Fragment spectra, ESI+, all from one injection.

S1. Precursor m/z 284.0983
57.0700(22) / 71.0854(22) / 81.0696(20) / 84.9595(24) / 85.0283(66) (C4H5O2+) / 87.0439(22) / 95.0854(22) / 130.0496(63) (C5H8NO3+) / 152.0564(1000) (C5H6N5O+) / 153.0607(25) / 154.0495(121) (C7H8NO3+) / 214.0970(36) / 261.0281(20) / 266.0648(24)
Annotation: Likely formula C10H13N5O5 ([M+H]+, ion C10H14N5O5+). Estimated probability 0.93. RT 20 s.
Ranked candidates for C10H13N5O5 [M+H]+: 0.08 Crotonoside, Nc1nc(O)nc2c1ncn2C1OC(CO)C(O)C1O | 0.05 Guanosine, Nc1nc2c(ncn2C2OC(CO)C(O)C2O)c(=O)[nH]1 | 0.87 other

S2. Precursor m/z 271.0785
57.0701(52) (C4H9+) / 67.0542(54) (C5H7+) / 69.0699(91) (C5H9+) / 81.0334(95) (C5H5O+) / 81.0697(101) (C6H9+) / 83.0852(69) (C6H11+) / 85.0647(41) (C5H9O+) / 92.0493(46) / 93.0697(44) (C7H9+) / 95.0855(133) (C7H11+) / 97.1012(73) (C7H13+) / 109.0281(265) (C6H5O2+) / 109.1011(109) (C8H13+) / 111.1167(43) / 116.0704(73) / 121.1009(70) / 123.1166(49) / 185.0117(81) / 209.0418(243) (C8H10NaO5+ (loss of C2H6O2)) / 210.9911(48) / 217.1946(45) / 220.0858(43) / 229.0006(88) / 238.1073(41) / 239.0522(354) (C9H12NaO6+ (loss of CH4O)) / 253.0679(903) (C10H14NaO6+ (loss of H2O)) / 254.0718(57) / 271.0783(1000) (precursor)
Annotation: Likely formula C10H16O7 ([M+Na]+, ion C10H16NaO7+). Estimated probability 0.92. RT 35 s.

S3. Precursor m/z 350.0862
60.0445(1000) (C2H6NO+) / 81.0333(60) (C5H5O+) / 109.0282(648) (C6H5O2+) / 110.0315(24) / 136.0390(33) / 137.0231(320) (C7H5O3+) / 154.0495(143) (C7H8NO3+) / 196.0602(63) (C9H10NO4+) / 310.0358(36)
Annotation: Tentative composition C16H16NO8+. Estimated probability 0.51. RT 36 s.

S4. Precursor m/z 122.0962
67.0542(44) (C5H7+ (loss of C3H5N)) / 79.0541(54) (C6H7+ (loss of C2H5N)) / 80.0493(20) / 81.0698(22) / 93.0697(24) / 94.0649(25) / 95.0126(27) / 95.0489(105) / 105.0697(1000) (C8H9+ (loss of NH3)) / 106.0730(71) / 122.0962(41) (precursor)
Annotation: The ion is C8H12N+. Estimated probability 1.00. RT 42 s.

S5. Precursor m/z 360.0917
81.0333(1000) (C5H5O+) / 97.0282(195) (C5H5O2+) / 109.0282(205) (C6H5O2+) / 111.0075(264) (C5H3O3+) / 113.0230(95) (C5H5O3+) / 116.1066(56) / 125.0230(281) (C6H5O3+) / 127.0388(121) (C6H7O3+) / 139.0386(73) (C7H7O3+) / 143.0338(121) (C6H7O4+) / 153.0177(113) (C7H5O4+) / 155.0333(130) (C7H7O4+) / 171.0284(653) (C7H7O5+) / 205.0493(109) (C11H9O4+) / 219.0647(54) (C12H11O4+) / 233.0452(79) / 247.0596(63) (C13H11O5+) / 251.0540(56) (C12H11O6+) / 252.9816(78) / 275.0547(87) / 279.0497(50) (C13H11O7+ (loss of CH7NO3)) / 293.0641(80) / 295.0280(49) / 307.0441(50) (C14H11O8+ (loss of 2 H2O + NH3)) / 325.0547(404) (C14H13O9+ (loss of H2O + NH3)) / 336.0548(177) / 337.0546(76) / 343.0650(156) (C14H15O10+ (loss of NH3))
Annotation: Tentative composition C14H18NO10+. Estimated probability 0.81. RT 52 s.

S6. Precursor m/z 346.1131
81.0334(1000) (C5H5O+) / 81.0696(87) (C6H9+) / 82.0368(133) / 83.0489(56) (C5H7O+) / 95.0489(95) (C6H7O+) / 97.0282(80) (C5H5O2+) / 102.0912(122) / 109.0281(189) (C6H5O2+) / 109.1008(61) (C8H13+) / 111.0435(70) (C6H7O2+) / 119.0848(56) (C9H11+) / 121.1010(86) / 123.0438(85) (C7H7O2+) / 127.0387(427) (C6H7O3+) / 129.0543(64) (C6H9O3+) / 139.0388(219) (C7H7O3+) / 147.0799(35) / 155.0334(212) (C7H7O4+) / 157.0494(220) (C7H9O4+) / 185.0444(184) (C8H9O5+) / 201.1114(103) (C10H17O4+) / 256.0501(76) / 281.0491(142) / 305.0296(69) / 311.0730(62) / 323.0419(52) / 328.0740(72) / 346.1159(61) (precursor)
Annotation: Likely formula C14H16O9 ([M+NH4]+, ion C14H20NO9+). Estimated probability 0.95. RT 75 s.

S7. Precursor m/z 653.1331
53.0388(39) / 71.0491(26) / 81.0333(999) (C5H5O+) / 82.0367(27) / 85.0283(52) (C4H5O2+) / 87.0075(21) / 93.0333(55) (C6H5O+) / 99.0440(57) (C5H7O2+) / 109.0282(780) (C6H5O2+) / 110.0316(25) / 111.0075(24) / 113.0230(22) / 127.0387(324) (C6H7O3+) / 129.0181(23) / 137.0231(410) (C7H5O3+) / 155.0334(1000) (C7H7O4+) / 156.0368(37) / 173.0440(92) (C7H9O5+) / 175.0388(23) / 189.0541(30) / 217.0493(28) / 235.0602(39) / 263.0542(24)
Annotation: Best formula C28H28O18 as [M+H]+; not identified further. RT 137 s.

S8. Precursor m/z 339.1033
81.0334(124) (C5H5O+) / 81.0698(33) (C6H9+) / 97.0645(43) (C6H9O+) / 102.0912(33) / 109.0283(45) (C6H5O2+) / 123.0438(28) / 126.0546(37) / 139.0386(42) (C7H7O3+) / 139.0722(33) (C6H12NaO2+) / 141.0519(821) (C5H10NaO3+) / 151.0723(52) (C7H12NaO2+) / 153.0542(171) (C8H9O3+) / 153.0878(36) (C7H14NaO2+) / 155.0316(20) / 177.0516(125) (C8H10NaO3+) / 181.0490(404) (C9H9O4+) / 183.0990(37) (C8H16NaO3+) / 199.0596(77) (C9H11O5+) / 207.0253(33) / 221.0417(191) (C9H10NaO5+) / 237.1070(30) / 238.1073(20) / 239.0519(164) (C9H12NaO6+) / 270.0169(21) / 298.0127(35) / 299.0419(33) / 316.0206(75) / 339.1040(1000) (precursor)
Annotation: Likely formula C14H20O8 ([M+Na]+, ion C14H20NaO8+). Estimated probability 0.95. RT 138 s.

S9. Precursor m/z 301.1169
57.0701(42) (C4H9+) / 81.0698(54) (C6H9+) / 85.0647(37) (C5H9O+) / 102.0912(55) / 103.0543(75) (C8H7+) / 105.0697(622) (C8H9+) / 106.0652(65) (C7H8N+) / 106.0733(68) / 120.0806(241) (C8H10N+) / 123.1166(90) / 131.0489(130) (C9H7O+) / 136.0390(89) (C7H6NO2+) / 143.0938(157) / 148.0754(340) (C9H10NO+) / 151.0727(68) / 159.0654(32) (C7H11O4+) / 193.1381(71) / 202.1069(60) / 212.1066(59) (C14H14NO+ (loss of C2H3NO3)) / 216.1228(68) / 250.1534(32) / 255.1123(290) (C15H15N2O2+ (loss of CH2O2)) / 256.0939(63) / 261.0757(67) / 265.1430(55) / 283.1071(783) (C16H15N2O3+ (loss of H2O)) / 284.0865(109) / 301.1180(1000) (precursor)
Annotation: The ion is C16H17N2O4+. Estimated probability 1.00. RT 155 s.

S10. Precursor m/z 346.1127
81.0334(1000) (C5H5O+) / 81.0700(40) (C6H9+) / 83.0492(46) (C5H7O+) / 85.0283(65) (C4H5O2+) / 95.0493(39) / 102.0910(84) / 109.0283(430) (C6H5O2+) / 109.1012(41) (C8H13+) / 111.0440(121) (C6H7O2+) / 121.1012(42) / 127.0387(775) (C6H7O3+) / 137.0237(44) (C7H5O3+) / 139.0387(443) (C7H7O3+) / 141.0549(41) (C7H9O3+) / 153.0891(73) / 155.0336(606) (C7H7O4+) / 157.0492(452) (C7H9O4+) / 163.0725(160) / 165.0897(50) (C10H13O2+) / 169.0976(51) / 175.0600(53) (C7H11O5+) / 183.1013(43) (C10H15O3+) / 195.0994(48) / 199.0967(50) (C10H15O4+) / 305.0296(126) / 311.0762(58) (C14H15O8+ (loss of H2O + NH3)) / 323.0385(81) / 346.1126(221) (precursor)
Annotation: Likely formula C14H16O9 ([M+NH4]+, ion C14H20NO9+). Estimated probability 0.97. RT 168 s.

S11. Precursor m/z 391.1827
57.0700(11) (C4H9+) / 71.0854(14) (C5H11+) / 111.0801(8) (C7H11O+) / 122.0209(32) (C4H5NNaO2+) / 136.1119(9) (C9H14N+) / 139.0753(9) (C8H11O2+) / 149.0229(93) (C8H5O3+) / 163.0839(15) (C7H12N2NaO+) / 164.0680(7) (C7H11NNaO2+) / 165.0631(9) (C6H10N2NaO2+) / 167.0337(11) (C8H7O4+) / 183.0736(14) (C6H12N2NaO3+) / 205.1194(117) (C11H18NaO2+) / 207.0982(12) (C10H16NaO3+) / 209.0530(9) (C7H10N2NaO4+) / 249.1091(29) (C12H18NaO4+) / 252.1074(16) / 258.1461(11) (C14H21NNaO2+) / 284.1251(8) (C15H19NNaO3+) / 302.1353(58) (C15H21NNaO4+ (loss of C3H7NO2)) / 303.1672(11) (C15H24N2NaO3+ (loss of C3H4O3)) / 304.1507(11) (C15H23NNaO4+ (loss of C3H5NO2)) / 320.1456(78) (C15H23NNaO5+ (loss of C3H5NO)) / 321.1489(7) / 349.1724(15) (C16H26N2NaO5+ (loss of C2H2O)) / 373.1724(57) (C18H26N2NaO5+ (loss of H2O)) / 374.1755(7) / 391.1827(1000) (precursor)
Annotation: Likely formula C18H28N2O6 ([M+Na]+, ion C18H28N2NaO6+). Estimated probability 0.93. RT 185 s.

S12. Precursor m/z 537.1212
81.0331(17) / 209.0417(21) / 249.1057(28) / 261.1070(15) / 293.1327(30) / 333.0570(58) (C14H14NaO8+) / 351.0675(29) (C14H16NaO9+) / 353.0657(13) / 475.2231(59) / 505.0941(581) (C21H22NaO13+ (loss of CH4O)) / 506.0974(71) / 507.2496(25) / 519.1097(430) (C22H24NaO13+ (loss of H2O)) / 520.1123(39) / 537.1202(1000) (precursor)
Annotation: Likely formula C22H26O14 ([M+Na]+, ion C22H26NaO14+). Estimated probability 0.95. RT 202 s.

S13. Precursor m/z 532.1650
81.0333(1000) (C5H5O+) / 82.0366(26) / 85.0282(46) (C4H5O2+) / 95.0125(27) / 109.0282(312) (C6H5O2+) / 111.0437(28) / 127.0387(327) (C6H7O3+) / 137.0231(45) (C7H5O3+) / 139.0386(120) (C7H7O3+) / 141.0543(201) (C7H9O3+) / 155.0335(524) (C7H7O4+) / 157.0492(88) (C7H9O4+) / 169.0491(92) (C8H9O4+) / 171.0647(23) / 187.0597(37) / 311.0754(106) (C14H15O8+) / 465.1016(74) (C21H21O12+ (loss of CH9NO2))
Annotation: Likely formula C22H26O14 ([M+NH4]+, ion C22H30NO14+). Estimated probability 0.83. RT 205 s.

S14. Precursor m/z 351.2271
58.0653(49) (C3H8N+) / 69.0699(50) (C5H9+) / 74.0236(36) (C2H4NO2+) / 81.0333(33) (C5H5O+) / 81.0697(40) (C6H9+) / 86.0962(141) (C5H12N+) / 95.0489(34) (C6H7O+) / 97.0647(19) / 102.0911(23) / 109.0282(25) / 123.1165(52) (C9H15+) / 124.0754(677) (C7H10NO+) / 125.0791(23) / 126.0549(19) / 130.0860(47) (C6H12NO2+) / 132.1017(75) (C6H14NO2+) / 139.0388(18) / 145.0491(17) / 167.1064(21) / 171.1251(40) / 185.1167(20) / 202.1065(22) / 205.0842(21) / 229.1230(20) / 243.1465(17) / 265.0854(48) / 305.2219(34) (C18H29N2O2+ (loss of CH2O2)) / 351.2263(1000) (precursor)
Annotation: The ion is C19H31N2O4+. Estimated probability 0.91. RT 206 s.

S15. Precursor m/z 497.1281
53.0388(21) / 81.0334(1000) (C5H5O+) / 82.0365(22) / 83.0489(38) / 85.0282(44) (C4H5O2+) / 109.0282(219) (C6H5O2+) / 111.0440(44) (C6H7O2+) / 127.0387(130) (C6H7O3+) / 137.0229(50) (C7H5O3+) / 139.0387(150) (C7H7O3+) / 141.0544(107) (C7H9O3+) / 155.0335(184) (C7H7O4+) / 157.0491(27) / 169.0489(35) / 171.0647(36) / 239.1247(21) / 311.0756(30) / 465.1009(53) (C21H21O12+ (loss of CH4O))
Annotation: Tentative composition C22H25O13+. Estimated probability 0.79. RT 206 s.

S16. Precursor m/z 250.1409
58.0653(32) (C3H8N+) / 69.0698(29) (C5H9+) / 81.0697(47) (C6H9+) / 84.0807(39) (C5H10N+) / 99.0439(47) (C5H7O2+) / 109.1009(36) (C8H13+) / 110.0598(38) (C6H8NO+) / 123.0438(30) (C7H7O2+) / 123.1165(47) (C9H15+) / 135.0439(40) (C8H7O2+) / 139.0388(38) (C7H7O3+) / 143.0939(125) / 145.0492(43) / 159.0650(45) / 168.1380(46) (C10H18NO+ (loss of C2H3NaO2)) / 176.1068(33) (C11H14NO+ (loss of CH7NaO2)) / 191.0333(30) / 191.1060(34) (C12H15O2+ (loss of H6NNaO)) / 192.0991(630) (C9H15NNaO2+ (loss of C3H6O)) / 193.1025(32) / 202.1070(123) / 205.0497(32) / 208.1030(46) / 210.1484(90) (C12H20NO2+ (loss of HNaO)) / 216.1227(43) / 222.1120(108) / 233.0803(100) / 250.1405(1000) (precursor)
Annotation: The ion is C12H21NNaO3+. Another ion of the same compound would help confirm this. Estimated probability 0.98. RT 209 s.

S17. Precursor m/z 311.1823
81.0333(13) / 139.0387(12) / 249.1819(404) (C14H26NaO2+ (loss of CH2O3)) / 250.1853(39) / 293.1711(25) (C15H26NaO4+ (loss of H2O)) / 293.2098(11) / 311.1814(1000) (precursor)
Annotation: Likely formula C15H28O5 ([M+Na]+, ion C15H28NaO5+). Estimated probability 0.99. RT 209 s.
Ranked candidates for C15H28O5 [M+Na]+: 0.18 3-hydroxypentadecanedioic acid, O=C(O)CCCCCCCCCCCC(O)CC(=O)O | 0.82 other

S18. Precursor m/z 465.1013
81.0334(1000) (C5H5O+) / 82.0367(32) / 83.0490(21) / 85.0282(85) (C4H5O2+) / 87.0074(25) / 109.0282(184) (C6H5O2+) / 111.0438(26) / 127.0387(226) (C6H7O3+) / 137.0231(31) / 139.0387(72) (C7H7O3+) / 155.0336(307) (C7H7O4+) / 157.0493(33) / 378.1526(31) / 405.1814(23)
Annotation: Tentative composition C21H21O12+. Estimated probability 0.56. RT 213 s.

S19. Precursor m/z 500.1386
81.0333(1000) (C5H5O+) / 82.0367(35) / 83.0488(22) / 85.0282(61) (C4H5O2+) / 87.0076(28) / 95.0126(41) (C5H3O2+) / 102.0913(25) / 109.0282(302) (C6H5O2+) / 111.0438(48) (C6H7O2+) / 123.1165(29) / 127.0387(434) (C6H7O3+) / 129.0180(38) / 137.0231(56) (C7H5O3+) / 139.0387(173) (C7H7O3+) / 151.0722(37) / 155.0335(708) (C7H7O4+) / 156.0366(35) / 157.0492(130) (C7H9O4+) / 165.0879(24) / 195.0984(23) / 260.0889(138) (C11H16O7+•) / 261.0923(24) / 262.1046(130) / 311.0753(93) (C14H15O8+) / 438.1477(23) / 465.0998(28) / 468.1760(70) / 500.1375(82) (precursor)
Annotation: Likely formula C21H22O13 ([M+NH4]+, ion C21H26NO13+). Estimated probability 0.94. RT 214 s.

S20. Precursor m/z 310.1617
59.0493(66) (C3H7O+) / 81.0333(56) (C5H5O+) / 81.0697(43) (C6H9+) / 83.0490(41) (C5H7O+) / 95.0488(33) (C6H7O+) / 108.0441(93) (C6H6NO+) / 109.0282(253) (C6H5O2+) / 111.0438(154) (C6H7O2+) / 112.0367(230) (C3H7NNaO2+) / 126.0546(40) (C6H8NO2+) / 127.0388(36) (C6H7O3+) / 137.0231(106) (C7H5O3+) / 139.0387(578) (C7H7O3+) / 153.0520(239) (C6H10NaO3+) / 154.0490(36) (C7H8NO3+) / 165.0881(78) (C8H14NaO2+) / 168.1015(31) (C9H14NO2+) / 195.0986(66) (C9H16NaO3+) / 195.1352(185) (C10H20NaO2+) / 221.1142(69) (C11H18NaO3+ (loss of C3H7NO2)) / 224.0889(665) (C9H15NNaO4+ (loss of C5H10O)) / 225.0930(33) / 239.1249(166) (C11H20NaO4+ (loss of C3H5NO)) / 241.0739(48) / 259.0847(79) / 269.0688(97) / 287.0797(155) / 310.1621(1000) (precursor)
Annotation: Likely formula C14H25NO5 ([M+Na]+, ion C14H25NNaO5+). Likely class: Carboxylic acids and derivatives. Estimated probability 0.95. RT 218 s.

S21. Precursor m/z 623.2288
153.0543(41) (C8H9O3+) / 177.0519(165) (C8H10NaO3+) / 181.0491(191) (C9H9O4+) / 189.0155(31) / 199.0597(67) (C9H11O5+) / 207.0259(22) / 221.0416(109) (C9H10NaO5+) / 239.0521(93) (C9H12NaO6+) / 323.1093(1000) (C14H20NaO7+) / 324.1125(86)
Annotation: The ion is C28H40NaO14+. Estimated probability 0.94. RT 221 s.

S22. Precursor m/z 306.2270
71.0490(86) (C4H7O+) / 81.0697(104) (C6H9+) / 93.0697(44) (C7H9+) / 95.0853(64) (C7H11+) / 105.0697(47) (C8H9+) / 107.0853(63) (C8H11+) / 109.1010(68) (C8H13+) / 113.0595(45) (C6H9O2+) / 114.0911(54) / 119.0853(57) (C9H11+) / 120.0807(58) / 121.1009(203) / 127.1114(119) (C8H15O+) / 133.1008(39) / 137.0959(100) (C9H13O+) / 147.1165(105) (C11H15+) / 155.1062(105) (C9H15O2+) / 166.0859(60) (C9H12NO2+) / 189.1634(157) (C14H21+) / 201.1635(43) / 207.1740(55) (C14H23O+ (loss of CH9NO4)) / 217.1582(48) (C15H21O+ (loss of H11NO4)) / 235.1687(1000) (C15H23O2+ (loss of H9NO3)) / 236.1721(101) / 253.1793(367) (C15H25O3+ (loss of 2 H2O + NH3)) / 271.1901(285) (C15H27O4+ (loss of H2O + NH3)) / 288.1950(399) / 289.2024(46)
Annotation: Likely formula C15H28O5 ([M+NH4]+, ion C15H32NO5+). Estimated probability 0.98. RT 228 s.

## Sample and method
Species: Alternaria
Mass spectrometer: Q Exactive
Study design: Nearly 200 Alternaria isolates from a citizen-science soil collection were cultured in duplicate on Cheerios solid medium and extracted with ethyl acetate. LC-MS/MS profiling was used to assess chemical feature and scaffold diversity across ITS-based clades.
Sample metadata: extract: ethyl acetate; time: 3 weeks; material: fungal culture extract; method: C18 reverse phase, positive ESI, Q Exactive
Study: Chemical and Genetic Fungal Diversity
